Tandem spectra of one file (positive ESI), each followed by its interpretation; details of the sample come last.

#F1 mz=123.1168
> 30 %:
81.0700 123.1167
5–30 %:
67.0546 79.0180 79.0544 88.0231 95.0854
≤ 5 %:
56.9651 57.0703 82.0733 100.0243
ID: Ion formula C9H15+; adduct and structure open. Retention 224 s.
Assigned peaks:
- 67.0546: C5H7+
- 79.0544: C6H7+
- 81.0700: C6H9+
- 95.0854: C7H11+
- 123.1167: C9H15+ precursor

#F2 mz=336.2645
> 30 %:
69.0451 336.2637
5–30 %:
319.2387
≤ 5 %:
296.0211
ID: C19H34N3O2+; most likely C19H33N3O2 as [M+H]+. No structure assigned. Retention 224 s.
Assigned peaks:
- 69.0451: C3H5N2+
- 319.2387: C19H31N2O2+
- 336.2637: C19H34N3O2+ precursor

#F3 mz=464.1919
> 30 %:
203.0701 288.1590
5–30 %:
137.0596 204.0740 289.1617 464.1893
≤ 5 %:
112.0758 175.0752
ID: C23H30NO9+; most likely C23H29NO9 as [M+H]+. No structure assigned. Retention 223 s.
Assigned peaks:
- 137.0596: C8H9O2+
- 203.0701: C12H11O3+
- 288.1590: C17H22NO3+
- 464.1893: C23H30NO9+ precursor
Candidates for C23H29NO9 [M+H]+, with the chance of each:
- 21% COc1cc(C=CC=CC(=O)N2CCCCC2)ccc1OC1OC(C(=O)O)C(O)C(O)C1O (in silico)
- 3% COc1ccc(C=CC=CC(=O)N2CCCCC2)cc1OC1OC(C(=O)O)C(O)C(O)C1O (in silico)
- 76% other

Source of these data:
Species: Homo sapiens
MS platform: Q Exactive
Clinical group: sleep deprivation
Sampling clock time: 11:15
Method: C18 positive mode Q Exactive
Material: blood plasma
Time: Visit2
Extract: methanol-water (4:1)
Project: ONR Primary - Human-Plasma
